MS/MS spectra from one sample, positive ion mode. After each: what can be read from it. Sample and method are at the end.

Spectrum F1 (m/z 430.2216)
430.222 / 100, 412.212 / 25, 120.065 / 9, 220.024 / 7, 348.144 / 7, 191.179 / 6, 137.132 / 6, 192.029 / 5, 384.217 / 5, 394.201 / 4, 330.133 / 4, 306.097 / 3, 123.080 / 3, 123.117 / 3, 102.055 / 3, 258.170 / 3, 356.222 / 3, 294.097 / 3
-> Ion C24H32NO6+, likely [M+H]+ of C24H31NO6; structure open. Estimated probability 0.88. Observed at 6.4 min.
Fragment ions: 102.055 = C4H8NO2+; 120.065 = C4H10NO3+; 123.080 = C8H11O+; 123.117 = C9H15+; 137.132 = C10H17+; 191.179 = C14H23+; 192.029 = C9H6NO4+; 220.024 = C10H6NO5+; 258.170 = C13H24NO4+ (C11H8O2 lost); 294.097 = C14H16NO6+ (C10H16 lost); 306.097 = C15H16NO6+ (C9H16 lost); 330.133 = C18H20NO5+ (C6H12O lost); 348.144 = C18H22NO6+ (C6H10 lost); 356.222 = C22H30NO3+ (C2H2O3 lost); 384.217 = C23H30NO4+ (CH2O2 lost); 394.201 = C24H28NO4+ (2 H2O lost); 412.212 = C24H30NO5+ (H2O lost); 430.222 = C24H32NO6+ precursor

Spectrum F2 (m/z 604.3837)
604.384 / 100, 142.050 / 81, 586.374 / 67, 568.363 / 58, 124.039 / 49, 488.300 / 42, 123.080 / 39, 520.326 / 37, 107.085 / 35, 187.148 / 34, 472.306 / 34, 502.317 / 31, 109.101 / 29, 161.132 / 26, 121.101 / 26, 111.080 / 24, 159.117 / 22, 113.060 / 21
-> Ion C34H54NO8+, likely [M+H]+ of C34H53NO8; structure open. Estimated probability 0.80. Observed at 7.2 min.
Fragment ions: 107.085 = C8H11+; 109.101 = C8H13+; 111.080 = C7H11O+; 113.060 = C6H9O2+; 121.101 = C9H13+; 123.080 = C8H11O+; 124.039 = C6H6NO2+; 142.050 = C6H8NO3+; 159.117 = C12H15+; 161.132 = C12H17+; 187.148 = C14H19+; 472.306 = C28H42NO5+ (C6H12O3 lost); 488.300 = C28H42NO6+ (C6H12O2 lost); 502.317 = C29H44NO6+ (C5H10O2 lost); 520.326 = C29H46NO7+ (C5H8O lost); 568.363 = C34H50NO6+ (2 H2O lost); 586.374 = C34H52NO7+ (H2O lost); 604.384 = C34H54NO8+ precursor

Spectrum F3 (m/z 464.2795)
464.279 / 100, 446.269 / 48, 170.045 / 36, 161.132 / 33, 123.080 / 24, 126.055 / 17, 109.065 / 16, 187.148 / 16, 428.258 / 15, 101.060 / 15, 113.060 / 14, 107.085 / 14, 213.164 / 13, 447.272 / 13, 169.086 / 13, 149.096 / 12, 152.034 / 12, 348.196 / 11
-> Composition C29H38NO4+; not identified further. Estimated probability 0.91. Observed at 7.4 min.
Fragment ions: 101.060 = C5H9O2+; 107.085 = C8H11+; 109.065 = C7H9O+; 113.060 = C6H9O2+; 123.080 = C8H11O+; 126.055 = C6H8NO2+; 149.096 = C10H13O+; 152.034 = C7H6NO3+; 161.132 = C12H17+; 169.086 = C9H13O3+; 170.045 = C7H8NO4+; 187.148 = C14H19+; 213.164 = C16H21+; 348.196 = C23H26NO2+ (C6H12O2 lost); 428.258 = C29H34NO2+ (2 H2O lost); 446.269 = C29H36NO3+ (H2O lost); 464.279 = C29H38NO4+ precursor

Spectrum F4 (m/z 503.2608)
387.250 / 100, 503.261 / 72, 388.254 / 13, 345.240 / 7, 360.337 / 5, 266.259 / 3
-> Ion C26H40NaO8+, likely [M+Na]+ of C26H40O8; structure open. Estimated probability 0.93. Observed at 6.2 min.
Fragment ions: 345.240 = C20H34NaO3+ (C6H6O5 lost); 387.250 = C22H36NaO4+ (C4H4O4 lost); 503.261 = C26H40NaO8+ precursor

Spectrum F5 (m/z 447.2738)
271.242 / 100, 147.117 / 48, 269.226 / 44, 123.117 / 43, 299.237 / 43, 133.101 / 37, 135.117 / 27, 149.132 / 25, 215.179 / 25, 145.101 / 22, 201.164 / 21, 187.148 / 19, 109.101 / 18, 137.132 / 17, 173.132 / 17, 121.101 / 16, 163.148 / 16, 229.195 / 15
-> Composition C26H39O6+; not identified further. Estimated probability 0.99. Observed at 6.7 min.
Fragment ions: 109.101 = C8H13+; 121.101 = C9H13+; 123.117 = C9H15+; 133.101 = C10H13+; 135.117 = C10H15+; 137.132 = C10H17+; 145.101 = C11H13+; 147.117 = C11H15+; 149.132 = C11H17+; 163.148 = C12H19+; 173.132 = C13H17+; 187.148 = C14H19+; 201.164 = C15H21+; 215.179 = C16H23+; 229.195 = C17H25+; 269.226 = C20H29+ (C6H10O6 lost); 271.242 = C20H31+ (C6H8O6 lost); 299.237 = C21H31O+ (C5H8O5 lost)

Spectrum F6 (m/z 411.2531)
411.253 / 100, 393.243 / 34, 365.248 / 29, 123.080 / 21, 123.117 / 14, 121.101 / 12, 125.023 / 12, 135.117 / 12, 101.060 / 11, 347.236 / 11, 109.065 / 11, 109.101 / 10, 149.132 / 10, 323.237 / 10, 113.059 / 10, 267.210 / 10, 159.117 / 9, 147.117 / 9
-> Composition C26H35O4+; not identified further. Estimated probability 0.97. Observed at 6.7 min.
Fragment ions: 101.060 = C5H9O2+; 109.065 = C7H9O+; 109.101 = C8H13+; 113.059 = C6H9O2+; 121.101 = C9H13+; 123.080 = C8H11O+; 123.117 = C9H15+; 125.023 = C6H5O3+; 135.117 = C10H15+; 147.117 = C11H15+; 149.132 = C11H17+; 159.117 = C12H15+; 267.210 = C20H27+ (C6H8O4 lost); 323.237 = C23H31O+ (C3H4O3 lost); 347.236 = C25H31O+ (CH2O2 + H2O lost); 365.248 = C25H33O2+ (CH2O2 lost); 393.243 = C26H33O3+ (H2O lost); 411.253 = C26H35O4+ precursor

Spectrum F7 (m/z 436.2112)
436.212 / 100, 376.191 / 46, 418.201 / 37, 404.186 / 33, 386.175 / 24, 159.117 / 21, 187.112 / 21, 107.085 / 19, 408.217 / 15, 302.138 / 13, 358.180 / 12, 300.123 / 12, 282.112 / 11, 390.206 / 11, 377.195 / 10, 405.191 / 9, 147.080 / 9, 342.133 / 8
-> Composition C26H30NO5+; not identified further. Estimated probability 1.00. Observed at 6.4 min.
Fragment ions: 107.085 = C8H11+; 147.080 = C10H11O+; 159.117 = C12H15+; 187.112 = C13H15O+; 282.112 = C17H16NO3+ (C9H14O2 lost); 300.123 = C17H18NO4+ (C9H12O lost); 302.138 = C17H20NO4+ (C9H10O lost); 342.133 = C19H20NO5+ (C7H10 lost); 358.180 = C24H24NO2+ (C2H6O3 lost); 376.191 = C24H26NO3+ (C2H4O2 lost); 386.175 = C25H24NO3+ (CH6O2 lost); 390.206 = C25H28NO3+ (CH2O2 lost); 404.186 = C25H26NO4+ (CH4O lost); 408.217 = C25H30NO4+ (CO lost); 418.201 = C26H28NO4+ (H2O lost); 436.212 = C26H30NO5+ precursor

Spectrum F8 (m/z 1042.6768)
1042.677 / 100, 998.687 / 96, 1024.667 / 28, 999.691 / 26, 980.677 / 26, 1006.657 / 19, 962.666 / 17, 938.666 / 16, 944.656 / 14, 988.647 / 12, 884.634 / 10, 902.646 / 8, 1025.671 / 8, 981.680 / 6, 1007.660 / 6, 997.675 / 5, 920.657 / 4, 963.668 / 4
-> Ion C54H96N3O16+, likely [M+H]+ of C54H95N3O16; structure open. Class: Macrolides and analogues. Estimated probability 0.93. Observed at 6.5 min.
Fragment ions: 884.634 = C51H86N3O9+ (C3H10O7 lost); 902.646 = C51H88N3O10+ (C3H8O6 lost); 920.657 = C51H90N3O11+ (C3H6O5 lost); 938.666 = C51H92N3O12+ (C3H4O4 lost); 944.656 = C53H90N3O11+ (CH6O5 lost); 962.666 = C53H92N3O12+ (CH4O4 lost); 980.677 = C53H94N3O13+ (CH2O3 lost); 988.647 = C54H90N3O13+ (3 H2O lost); 998.687 = C53H96N3O14+ (CO2 lost); 1006.657 = C54H92N3O14+ (2 H2O lost); 1024.667 = C54H94N3O15+ (H2O lost); 1042.677 = C54H96N3O16+ precursor

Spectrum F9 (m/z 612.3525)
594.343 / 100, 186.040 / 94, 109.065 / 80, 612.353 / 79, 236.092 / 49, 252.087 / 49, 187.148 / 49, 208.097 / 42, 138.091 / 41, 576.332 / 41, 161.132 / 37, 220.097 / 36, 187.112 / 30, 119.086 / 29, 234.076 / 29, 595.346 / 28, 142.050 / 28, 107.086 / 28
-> Best ion formula, uncertain: C35H50NO8+. Estimated probability 0.60. Observed at 7.5 min.
Fragment ions: 107.086 = C8H11+; 109.065 = C7H9O+; 119.086 = C9H11+; 138.091 = C8H12NO+; 142.050 = C6H8NO3+; 161.132 = C12H17+; 186.040 = C7H8NO5+; 187.112 = C13H15O+; 187.148 = C14H19+; 208.097 = C11H14NO3+; 220.097 = C12H14NO3+; 234.076 = C12H12NO4+; 236.092 = C12H14NO4+; 252.087 = C12H14NO5+; 576.332 = C35H46NO6+ (2 H2O lost); 594.343 = C35H48NO7+ (H2O lost); 612.353 = C35H50NO8+ precursor

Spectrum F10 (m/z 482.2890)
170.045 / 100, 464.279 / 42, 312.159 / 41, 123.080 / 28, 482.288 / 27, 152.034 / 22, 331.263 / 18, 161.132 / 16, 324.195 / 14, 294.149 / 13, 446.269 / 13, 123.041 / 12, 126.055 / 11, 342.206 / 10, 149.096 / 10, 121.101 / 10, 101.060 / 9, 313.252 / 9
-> Composition C29H40NO5+; not identified further. Estimated probability 0.97. Observed at 7.4 min.
Fragment ions: 101.060 = C5H9O2+; 121.101 = C9H13+; 123.080 = C8H11O+; 126.055 = C6H8NO2+; 149.096 = C10H13O+; 152.034 = C7H6NO3+; 161.132 = C12H17+; 170.045 = C7H8NO4+; 294.149 = C19H20NO2+ (C10H20O3 lost); 312.159 = C19H22NO3+ (C10H18O2 lost); 313.252 = C22H33O+ (C7H7NO4 lost); 324.195 = C21H26NO2+ (C8H14O3 lost); 331.263 = C22H35O2+ (C7H5NO3 lost); 342.206 = C21H28NO3+ (C8H12O2 lost); 446.269 = C29H36NO3+ (2 H2O lost); 464.279 = C29H38NO4+ (H2O lost); 482.288 = C29H40NO5+ precursor

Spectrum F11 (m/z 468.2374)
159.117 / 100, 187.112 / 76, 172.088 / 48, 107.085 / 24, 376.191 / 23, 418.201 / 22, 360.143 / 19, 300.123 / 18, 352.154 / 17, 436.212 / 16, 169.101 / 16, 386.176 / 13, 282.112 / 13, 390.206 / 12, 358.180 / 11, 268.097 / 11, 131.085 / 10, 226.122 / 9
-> Composition C27H34NO6+; not identified further. Estimated probability 0.99. Observed at 6.5 min.
Fragment ions: 107.085 = C8H11+; 131.085 = C10H11+; 159.117 = C12H15+; 169.101 = C13H13+; 172.088 = C12H12O+•; 187.112 = C13H15O+; 226.122 = C15H16NO+; 268.097 = C16H14NO3+; 282.112 = C17H16NO3+ (C10H18O3 lost); 300.123 = C17H18NO4+ (C10H16O2 lost); 352.154 = C21H22NO4+ (C6H12O2 lost); 358.180 = C24H24NO2+ (C3H10O4 lost); 360.143 = C19H22NO6+ (C8H12 lost); 376.191 = C24H26NO3+ (C3H8O3 lost); 386.176 = C25H24NO3+ (C2H10O3 lost); 390.206 = C25H28NO3+ (C2H6O3 lost); 418.201 = C26H28NO4+ (CH6O2 lost); 436.212 = C26H30NO5+ (CH4O lost)
Structure candidates for C27H37NO8 [M+H-2H2O]+, most likely first: COC1CCC=C(C)C(=O)NC2=CC(=O)C(=O)C(=C2O)C2OC(C(C)C=C(C)C1O)C(OC)CC2C 15%; not listed 85%

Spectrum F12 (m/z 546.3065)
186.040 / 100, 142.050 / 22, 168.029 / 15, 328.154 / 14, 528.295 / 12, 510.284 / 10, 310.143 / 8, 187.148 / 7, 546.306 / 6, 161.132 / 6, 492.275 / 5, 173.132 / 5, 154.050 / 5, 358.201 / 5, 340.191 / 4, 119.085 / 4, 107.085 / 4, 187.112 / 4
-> Composition C30H44NO8+; not identified further. Estimated probability 0.99. Observed at 7.6 min.
Fragment ions: 107.085 = C8H11+; 119.085 = C9H11+; 142.050 = C6H8NO3+; 154.050 = C7H8NO3+; 161.132 = C12H17+; 168.029 = C7H6NO4+; 173.132 = C13H17+; 186.040 = C7H8NO5+; 187.112 = C13H15O+; 187.148 = C14H19+; 310.143 = C19H20NO3+; 328.154 = C19H22NO4+; 340.191 = C21H26NO3+; 358.201 = C21H28NO4+ (C9H16O4 lost); 492.275 = C30H38NO5+ (3 H2O lost); 510.284 = C30H40NO6+ (2 H2O lost); 528.295 = C30H42NO7+ (H2O lost); 546.306 = C30H44NO8+ precursor

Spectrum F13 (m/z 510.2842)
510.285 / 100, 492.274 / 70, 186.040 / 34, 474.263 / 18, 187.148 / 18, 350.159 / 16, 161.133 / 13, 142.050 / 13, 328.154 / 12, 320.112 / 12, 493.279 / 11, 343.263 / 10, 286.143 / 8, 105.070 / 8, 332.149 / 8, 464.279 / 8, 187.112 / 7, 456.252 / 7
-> Composition C30H40NO6+; not identified further. Estimated probability 0.99. Observed at 7.5 min.
Fragment ions: 105.070 = C8H9+; 142.050 = C6H8NO3+; 161.133 = C12H17+; 186.040 = C7H8NO5+; 187.112 = C13H15O+; 187.148 = C14H19+; 286.143 = C17H20NO3+; 320.112 = C16H18NO6+ (C14H22 lost); 328.154 = C19H22NO4+ (C11H18O2 lost); 332.149 = C18H22NO5+ (C12H18O lost); 343.263 = C23H35O2+ (C7H5NO4 lost); 350.159 = C18H24NO6+ (C12H16 lost); 456.252 = C30H34NO3+ (3 H2O lost); 464.279 = C29H38NO4+ (CH2O2 lost); 474.263 = C30H36NO4+ (2 H2O lost); 492.274 = C30H38NO5+ (H2O lost); 510.285 = C30H40NO6+ precursor

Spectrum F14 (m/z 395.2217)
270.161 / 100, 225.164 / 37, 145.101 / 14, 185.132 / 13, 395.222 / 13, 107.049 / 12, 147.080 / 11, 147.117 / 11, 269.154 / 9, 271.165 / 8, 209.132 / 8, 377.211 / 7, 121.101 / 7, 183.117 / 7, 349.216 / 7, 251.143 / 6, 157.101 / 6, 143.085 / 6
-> Composition C25H31O4+; not identified further. Estimated probability 0.96. Observed at 6.2 min.
Fragment ions: 107.049 = C7H7O+; 121.101 = C9H13+; 143.085 = C11H11+; 145.101 = C11H13+; 147.080 = C10H11O+; 147.117 = C11H15+; 157.101 = C12H13+; 183.117 = C14H15+; 185.132 = C14H17+; 209.132 = C16H17+ (C9H14O4 lost); 225.164 = C17H21+ (C8H10O4 lost); 251.143 = C18H19O+ (C7H12O3 lost); 269.154 = C18H21O2+ (C7H10O2 lost); 270.161 = C18H22O2+•; 349.216 = C24H29O2+ (CH2O2 lost); 377.211 = C25H29O3+ (H2O lost); 395.222 = C25H31O4+ precursor

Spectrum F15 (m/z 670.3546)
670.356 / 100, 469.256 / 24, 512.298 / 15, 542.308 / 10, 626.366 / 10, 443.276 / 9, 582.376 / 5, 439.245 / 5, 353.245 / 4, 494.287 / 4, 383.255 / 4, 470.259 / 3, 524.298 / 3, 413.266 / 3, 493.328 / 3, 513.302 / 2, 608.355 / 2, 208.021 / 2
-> Ion C35H53NNaO10+, likely [M+Na]+ of C35H53NO10; structure open. Estimated probability 0.96. Observed at 7.5 min.
Fragment ions: 208.021 = C7H7NNaO5+; 353.245 = C22H34NaO2+; 383.255 = C23H36NaO3+; 413.266 = C24H38NaO4+; 439.245 = C25H36NaO5+; 443.276 = C25H40NaO5+; 469.256 = C26H38NaO6+; 493.328 = C30H46NaO4+ (C5H7NO6 lost); 494.287 = C28H41NNaO5+ (C7H12O5 lost); 512.298 = C28H43NNaO6+ (C7H10O4 lost); 524.298 = C29H43NNaO6+ (C6H10O4 lost); 542.308 = C29H45NNaO7+ (C6H8O3 lost); 582.376 = C33H53NNaO6+ (C2O4 lost); 608.355 = C34H51NNaO7+ (CH2O3 lost); 626.366 = C34H53NNaO8+ (CO2 lost); 670.356 = C35H53NNaO10+ precursor

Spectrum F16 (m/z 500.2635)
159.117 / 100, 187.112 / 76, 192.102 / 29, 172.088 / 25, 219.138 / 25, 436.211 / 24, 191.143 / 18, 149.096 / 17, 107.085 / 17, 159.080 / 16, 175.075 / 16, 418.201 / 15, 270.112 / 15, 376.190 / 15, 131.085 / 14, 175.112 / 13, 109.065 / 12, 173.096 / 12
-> Composition C28H38NO7+; not identified further. Estimated probability 0.97. Observed at 6.5 min.
Fragment ions: 107.085 = C8H11+; 109.065 = C7H9O+; 131.085 = C10H11+; 149.096 = C10H13O+; 159.080 = C11H11O+; 159.117 = C12H15+; 172.088 = C12H12O+•; 173.096 = C12H13O+; 175.075 = C11H11O2+; 175.112 = C12H15O+; 187.112 = C13H15O+; 191.143 = C13H19O+; 192.102 = C11H14NO2+; 219.138 = C14H19O2+; 270.112 = C16H16NO3+; 418.201 = C26H28NO4+ (C2H10O3 lost); 436.211 = C26H30NO5+ (C2H8O2 lost)

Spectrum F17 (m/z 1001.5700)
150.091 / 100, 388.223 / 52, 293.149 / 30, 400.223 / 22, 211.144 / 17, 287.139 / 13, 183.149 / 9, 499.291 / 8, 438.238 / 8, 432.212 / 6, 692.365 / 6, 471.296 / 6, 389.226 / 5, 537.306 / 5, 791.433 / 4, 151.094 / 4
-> Ion C53H77N8O11+, likely [M+H]+ of C53H76N8O11; structure open. Class: Peptidomimetics. Estimated probability 0.92. Observed at 7.2 min.
Fragment ions: 150.091 = C9H12NO+; 183.149 = C10H19N2O+; 211.144 = C11H19N2O2+; 287.139 = C16H19N2O3+; 293.149 = C15H21N2O4+; 388.223 = C21H30N3O4+; 400.223 = C22H30N3O4+; 432.212 = C22H30N3O6+; 438.238 = C25H32N3O4+; 692.365 = C37H50N5O8+; 791.433 = C42H59N6O9+

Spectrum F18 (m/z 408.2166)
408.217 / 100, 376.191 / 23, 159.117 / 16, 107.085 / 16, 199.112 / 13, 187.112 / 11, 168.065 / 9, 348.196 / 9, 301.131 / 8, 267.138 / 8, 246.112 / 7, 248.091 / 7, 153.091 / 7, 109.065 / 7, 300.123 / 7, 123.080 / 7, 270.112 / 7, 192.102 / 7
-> Composition C25H30NO4+; not identified further. Estimated probability 1.00. Observed at 6.5 min.
Fragment ions: 107.085 = C8H11+; 109.065 = C7H9O+; 123.080 = C8H11O+; 153.091 = C9H13O2+; 159.117 = C12H15+; 168.065 = C8H10NO3+; 187.112 = C13H15O+; 192.102 = C11H14NO2+; 199.112 = C14H15O+; 246.112 = C14H16NO3+ (C11H14O lost); 248.091 = C13H14NO4+ (C12H16 lost); 267.138 = C18H19O2+ (C7H11NO2 lost); 270.112 = C16H16NO3+ (C9H14O lost); 300.123 = C17H18NO4+ (C8H12 lost); 301.131 = C17H19NO4+•; 348.196 = C23H26NO2+ (C2H4O2 lost); 376.191 = C24H26NO3+ (CH4O lost); 408.217 = C25H30NO4+ precursor

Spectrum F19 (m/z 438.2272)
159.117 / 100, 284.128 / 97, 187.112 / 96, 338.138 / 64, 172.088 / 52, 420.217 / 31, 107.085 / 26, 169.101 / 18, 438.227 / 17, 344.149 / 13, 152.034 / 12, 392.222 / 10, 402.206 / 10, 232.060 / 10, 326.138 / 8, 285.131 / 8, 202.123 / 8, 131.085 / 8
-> Composition C26H32NO5+; not identified further. Estimated probability 0.99. Observed at 6.4 min.
Fragment ions: 107.085 = C8H11+; 131.085 = C10H11+; 152.034 = C7H6NO3+; 159.117 = C12H15+; 169.101 = C13H13+; 172.088 = C12H12O+•; 187.112 = C13H15O+; 202.123 = C13H16NO+; 232.060 = C12H10NO4+; 284.128 = C17H18NO3+ (C9H14O2 lost); 326.138 = C19H20NO4+ (C7H12O lost); 338.138 = C20H20NO4+ (C6H12O lost); 344.149 = C19H22NO5+ (C7H10 lost); 392.222 = C25H30NO3+ (CH2O2 lost); 402.206 = C26H28NO3+ (2 H2O lost); 420.217 = C26H30NO4+ (H2O lost); 438.227 = C26H32NO5+ precursor

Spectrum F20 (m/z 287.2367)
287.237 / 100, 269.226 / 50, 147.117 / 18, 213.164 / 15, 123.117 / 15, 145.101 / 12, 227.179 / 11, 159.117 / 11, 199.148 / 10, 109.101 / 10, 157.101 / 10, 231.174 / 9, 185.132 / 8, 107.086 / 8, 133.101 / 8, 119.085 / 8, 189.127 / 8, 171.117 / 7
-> Composition C20H31O+; not identified further. Estimated probability 1.00. Observed at 6.7 min.
Fragment ions: 107.086 = C8H11+ (C12H20O lost); 109.101 = C8H13+ (C12H18O lost); 119.085 = C9H11+ (C11H20O lost); 123.117 = C9H15+ (C11H16O lost); 133.101 = C10H13+ (C10H18O lost); 145.101 = C11H13+ (C9H18O lost); 147.117 = C11H15+ (C9H16O lost); 157.101 = C12H13+ (C8H18O lost); 159.117 = C12H15+ (C8H16O lost); 171.117 = C13H15+ (C7H16O lost); 185.132 = C14H17+ (C6H14O lost); 189.127 = C13H17O+ (C7H14 lost); 199.148 = C15H19+ (C5H12O lost); 213.164 = C16H21+ (C4H10O lost); 227.179 = C17H23+ (C3H8O lost); 231.174 = C16H23O+ (C4H8 lost); 269.226 = C20H29+ (H2O lost); 287.237 = C20H31O+ precursor

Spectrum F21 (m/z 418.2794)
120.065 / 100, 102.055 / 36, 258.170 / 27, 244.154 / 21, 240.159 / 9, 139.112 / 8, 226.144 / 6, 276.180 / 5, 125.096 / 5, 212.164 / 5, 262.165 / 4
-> Ion C21H40NO7+, likely [M+H]+ of C21H39NO7; structure open. Class: Carboxylic acids and derivatives. Estimated probability 0.98. Observed at 6.3 min.
Fragment ions: 102.055 = C4H8NO2+; 120.065 = C4H10NO3+; 125.096 = C8H13O+; 139.112 = C9H15O+; 212.164 = C12H22NO2+; 226.144 = C12H20NO3+ (C9H20O4 lost); 240.159 = C13H22NO3+ (C8H18O4 lost); 244.154 = C12H22NO4+ (C9H18O3 lost); 258.170 = C13H24NO4+ (C8H16O3 lost); 262.165 = C12H24NO5+ (C9H16O2 lost); 276.180 = C13H26NO5+ (C8H14O2 lost)

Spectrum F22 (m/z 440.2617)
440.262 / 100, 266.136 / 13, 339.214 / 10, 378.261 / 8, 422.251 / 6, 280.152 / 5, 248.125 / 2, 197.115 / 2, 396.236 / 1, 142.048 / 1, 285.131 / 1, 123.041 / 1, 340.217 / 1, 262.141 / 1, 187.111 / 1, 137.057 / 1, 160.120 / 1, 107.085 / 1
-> Ion C21H39NNaO7+, likely [M+Na]+ of C21H39NO7; structure open. Class: Carboxylic acids and derivatives. Estimated probability 0.99. Observed at 6.4 min.
Fragment ions: 107.085 = C8H11+; 123.041 = C5H8NaO2+; 137.057 = C6H10NaO2+; 142.048 = C4H9NNaO3+; 187.111 = C13H15O+; 197.115 = C9H18NaO3+; 248.125 = C12H19NNaO3+ (C9H20O4 lost); 262.141 = C13H21NNaO3+ (C8H18O4 lost); 266.136 = C12H21NNaO4+ (C9H18O3 lost); 280.152 = C13H23NNaO4+ (C8H16O3 lost); 285.131 = C12H22NaO6+ (C9H17NO lost); 339.214 = C17H32NaO5+ (C4H7NO2 lost); 378.261 = C20H37NNaO4+ (CH2O3 lost); 396.236 = C19H35NNaO6+ (C2H4O lost); 422.251 = C21H37NNaO6+ (H2O lost); 440.262 = C21H39NNaO7+ precursor

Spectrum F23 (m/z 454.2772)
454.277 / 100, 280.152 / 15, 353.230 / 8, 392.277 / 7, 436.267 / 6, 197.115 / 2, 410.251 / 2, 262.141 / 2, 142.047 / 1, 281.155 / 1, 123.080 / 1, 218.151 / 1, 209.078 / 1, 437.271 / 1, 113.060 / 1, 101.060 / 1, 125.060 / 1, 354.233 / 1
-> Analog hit: 3-hydroxy-2-[[3-(3-hydroxy-6-methylheptanoyl)oxy-8-methylnonanoyl]amino]propanoic acid | CC(C)CCCCC(CC(O)=NC(CO)C(=O)O)OC(=O)CC(O)CCC(C)C | [M+Na]+ | delta +14.0157 | +CH2. Ion C22H41NNaO7+, neutral C22H41NO7. Likely change: one more CH2 (methylated form or homolog). The formula is firmer than the structure. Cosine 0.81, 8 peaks. Observed at 6.8 min.
Fragment ions: 142.047 = C4H9NNaO3+; 197.115 = C9H18NaO3+; 280.152 = C13H23NNaO4+ (C9H18O3 lost); 353.230 = C18H34NaO5+ (C4H7NO2 lost); 436.267 = C22H39NNaO6+ (H2O lost); 454.277 = C22H41NNaO7+ precursor

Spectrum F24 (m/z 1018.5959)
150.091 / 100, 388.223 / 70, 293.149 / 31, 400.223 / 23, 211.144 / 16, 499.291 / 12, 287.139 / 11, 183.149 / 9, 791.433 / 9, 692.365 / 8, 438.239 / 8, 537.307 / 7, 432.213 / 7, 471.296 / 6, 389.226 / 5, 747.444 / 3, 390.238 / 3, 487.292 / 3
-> Ion C53H80N9O11+, likely [M+NH4]+ of C53H76N8O11; structure open. Class: Peptidomimetics. Estimated probability 0.96. Observed at 7.2 min.
Fragment ions: 150.091 = C9H12NO+; 183.149 = C10H19N2O+; 211.144 = C11H19N2O2+; 287.139 = C16H19N2O3+; 293.149 = C15H21N2O4+; 692.365 = C37H50N5O8+; 791.433 = C42H59N6O9+

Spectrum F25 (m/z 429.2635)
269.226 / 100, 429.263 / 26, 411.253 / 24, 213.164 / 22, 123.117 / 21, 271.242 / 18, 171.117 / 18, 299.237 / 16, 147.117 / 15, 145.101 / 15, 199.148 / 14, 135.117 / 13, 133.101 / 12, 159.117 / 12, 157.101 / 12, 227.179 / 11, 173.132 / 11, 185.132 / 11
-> Composition C26H37O5+; not identified further. Estimated probability 0.99. Observed at 6.7 min.
Fragment ions: 123.117 = C9H15+; 133.101 = C10H13+; 135.117 = C10H15+; 145.101 = C11H13+; 147.117 = C11H15+; 157.101 = C12H13+; 159.117 = C12H15+; 171.117 = C13H15+; 173.132 = C13H17+; 185.132 = C14H17+; 199.148 = C15H19+; 213.164 = C16H21+; 227.179 = C17H23+; 269.226 = C20H29+ (C6H8O5 lost); 271.242 = C20H31+ (C6H6O5 lost); 299.237 = C21H31O+ (C5H6O4 lost); 411.253 = C26H35O4+ (H2O lost); 429.263 = C26H37O5+ precursor

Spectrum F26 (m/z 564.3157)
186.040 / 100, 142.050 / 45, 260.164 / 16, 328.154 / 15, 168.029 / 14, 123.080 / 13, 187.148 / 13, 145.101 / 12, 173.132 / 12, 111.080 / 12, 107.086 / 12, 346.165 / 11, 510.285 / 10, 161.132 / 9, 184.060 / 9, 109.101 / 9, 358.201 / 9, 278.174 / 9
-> Composition C30H46NO9+; not identified further. Estimated probability 0.99. Observed at 7.5 min.
Fragment ions: 107.086 = C8H11+; 109.101 = C8H13+; 111.080 = C7H11O+; 123.080 = C8H11O+; 142.050 = C6H8NO3+; 145.101 = C11H13+; 161.132 = C12H17+; 168.029 = C7H6NO4+; 173.132 = C13H17+; 184.060 = C8H10NO4+; 186.040 = C7H8NO5+; 187.148 = C14H19+; 260.164 = C16H22NO2+; 278.174 = C16H24NO3+; 328.154 = C19H22NO4+; 346.165 = C19H24NO5+; 358.201 = C21H28NO4+; 510.285 = C30H40NO6+ (3 H2O lost)

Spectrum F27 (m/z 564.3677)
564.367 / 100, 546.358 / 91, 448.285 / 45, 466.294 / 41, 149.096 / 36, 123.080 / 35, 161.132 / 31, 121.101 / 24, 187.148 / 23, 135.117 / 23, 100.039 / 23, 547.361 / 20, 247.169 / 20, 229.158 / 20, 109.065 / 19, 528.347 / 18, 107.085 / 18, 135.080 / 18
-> Best ion formula, uncertain: C35H50NO5+. Estimated probability 0.60. Observed at 8.1 min.
Fragment ions: 100.039 = C4H6NO2+; 107.085 = C8H11+; 109.065 = C7H9O+; 121.101 = C9H13+; 123.080 = C8H11O+; 135.080 = C9H11O+; 135.117 = C10H15+; 149.096 = C10H13O+; 161.132 = C12H17+; 187.148 = C14H19+; 229.158 = C16H21O+; 247.169 = C16H23O2+; 448.285 = C29H38NO3+ (C6H12O2 lost); 466.294 = C29H40NO4+ (C6H10O lost); 528.347 = C35H46NO3+ (2 H2O lost); 546.358 = C35H48NO4+ (H2O lost); 564.367 = C35H50NO5+ precursor

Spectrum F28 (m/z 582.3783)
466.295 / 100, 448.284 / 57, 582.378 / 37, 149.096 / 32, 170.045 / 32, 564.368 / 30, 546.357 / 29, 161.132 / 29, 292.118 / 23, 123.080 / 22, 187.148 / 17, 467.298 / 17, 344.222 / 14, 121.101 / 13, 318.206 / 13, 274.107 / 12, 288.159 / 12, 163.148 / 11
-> Best ion formula, uncertain: C35H52NO6+. Estimated probability 0.84. Observed at 8.1 min.
Fragment ions: 121.101 = C9H13+; 123.080 = C8H11O+; 149.096 = C10H13O+; 161.132 = C12H17+; 163.148 = C12H19+; 170.045 = C7H8NO4+; 187.148 = C14H19+; 274.107 = C15H16NO4+; 288.159 = C17H22NO3+; 292.118 = C15H18NO5+; 318.206 = C19H28NO3+; 344.222 = C21H30NO3+; 448.284 = C29H38NO3+ (C6H14O3 lost); 466.295 = C29H40NO4+ (C6H12O2 lost); 546.357 = C35H48NO4+ (2 H2O lost); 564.368 = C35H50NO5+ (H2O lost); 582.378 = C35H52NO6+ precursor

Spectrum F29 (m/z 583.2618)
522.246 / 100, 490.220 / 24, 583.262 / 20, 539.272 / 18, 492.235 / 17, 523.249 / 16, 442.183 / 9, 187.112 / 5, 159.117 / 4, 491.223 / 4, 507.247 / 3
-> C29H40N2O9, [M+Na]+: Geldanamycin or an isomer (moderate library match). COc1c(O)cc2c(O)c1C=C(C)CC(OC)C(O)C(C)C=C(C)C(OC(N)=O)C(OC)C=CC=C(C)C(=O)N2. Observed at 6.5 min.
Fragment ions: 159.117 = C12H15+; 187.112 = C13H15O+; 442.183 = C22H29NNaO7+ (C7H11NO2 lost); 490.220 = C27H33NNaO6+ (C2H7NO3 lost); 492.235 = C27H35NNaO6+ (C2H5NO3 lost); 522.246 = C28H37NNaO7+ (CH3NO2 lost); 539.272 = C28H40N2NaO7+ (CO2 lost); 583.262 = C29H40N2NaO9+ precursor

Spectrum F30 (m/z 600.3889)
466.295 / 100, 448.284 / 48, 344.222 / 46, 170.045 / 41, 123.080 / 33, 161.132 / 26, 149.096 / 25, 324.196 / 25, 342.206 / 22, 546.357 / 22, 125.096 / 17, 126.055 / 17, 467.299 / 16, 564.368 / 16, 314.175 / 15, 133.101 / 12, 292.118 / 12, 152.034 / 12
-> Best ion formula, uncertain: C35H54NO7+. Estimated probability 0.79. Observed at 8.1 min.
Fragment ions: 123.080 = C8H11O+; 125.096 = C8H13O+; 126.055 = C6H8NO2+; 133.101 = C10H13+; 149.096 = C10H13O+; 152.034 = C7H6NO3+; 161.132 = C12H17+; 170.045 = C7H8NO4+; 292.118 = C15H18NO5+; 314.175 = C19H24NO3+; 324.196 = C21H26NO2+; 342.206 = C21H28NO3+; 344.222 = C21H30NO3+; 466.295 = C29H40NO4+ (C6H14O3 lost); 546.357 = C35H48NO4+ (3 H2O lost); 564.368 = C35H50NO5+ (2 H2O lost)

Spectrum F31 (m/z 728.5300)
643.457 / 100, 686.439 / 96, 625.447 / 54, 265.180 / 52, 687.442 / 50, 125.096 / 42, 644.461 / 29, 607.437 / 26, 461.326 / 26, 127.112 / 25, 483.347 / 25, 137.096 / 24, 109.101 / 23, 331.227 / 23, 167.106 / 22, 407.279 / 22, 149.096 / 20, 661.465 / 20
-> Ion C40H74NO10+, likely [M+NH4]+ of C40H70O10; structure open. Estimated probability 0.96. Observed at 8.5 min.
Fragment ions: 109.101 = C8H13+; 125.096 = C8H13O+; 127.112 = C8H15O+; 137.096 = C9H13O+; 149.096 = C10H13O+; 167.106 = C10H15O2+; 265.180 = C16H25O3+; 331.227 = C21H31O3+; 407.279 = C24H39O5+; 625.447 = C39H61O6+ (CH13NO4 lost); 643.457 = C39H63O7+ (CH11NO3 lost)
Structure candidates for C40H70O10 [M+NH4]+, most likely first: COC1CC(CC2CCC(C)C(C(C)CO)O2)OC2(OC(C)(C3CCC(C)(C4OC(C5OC(O)(CO)C(C)CC5C)CC4C)O3)CC2C)C1C 17%; COC1CC(CC2CCC(C)C(C(C)C(=O)O)O2)OC2(OC(C)(C3CCC(C)(C4OC(C(O)C(C)CC(C)C(C)O)CC4C)O3)CC2C)C1C 5%; not listed 78%

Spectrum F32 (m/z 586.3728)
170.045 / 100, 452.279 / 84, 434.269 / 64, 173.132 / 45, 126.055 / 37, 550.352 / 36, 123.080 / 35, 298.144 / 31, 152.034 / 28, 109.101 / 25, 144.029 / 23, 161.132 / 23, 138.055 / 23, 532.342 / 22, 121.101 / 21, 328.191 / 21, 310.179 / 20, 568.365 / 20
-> Best ion formula, uncertain: C34H52NO7+. Estimated probability 0.84. Observed at 7.6 min.
Fragment ions: 109.101 = C8H13+; 121.101 = C9H13+; 123.080 = C8H11O+; 126.055 = C6H8NO2+; 138.055 = C7H8NO2+; 144.029 = C5H6NO4+; 152.034 = C7H6NO3+; 161.132 = C12H17+; 170.045 = C7H8NO4+; 173.132 = C13H17+; 298.144 = C18H20NO3+; 310.179 = C20H24NO2+; 328.191 = C20H26NO3+; 452.279 = C28H38NO4+ (C6H14O3 lost); 532.342 = C34H46NO4+ (3 H2O lost); 550.352 = C34H48NO5+ (2 H2O lost); 568.365 = C34H50NO6+ (H2O lost)

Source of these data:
Sample origin: Streptomyces sp.
Acquired on: Q Exactive
Preparation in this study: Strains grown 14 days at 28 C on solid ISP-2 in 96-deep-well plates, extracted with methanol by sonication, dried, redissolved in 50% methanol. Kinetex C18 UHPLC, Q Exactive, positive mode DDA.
Extract: methanol
Material: culture extract
Time: 14 days
Medium: ISP-2 agar
Method: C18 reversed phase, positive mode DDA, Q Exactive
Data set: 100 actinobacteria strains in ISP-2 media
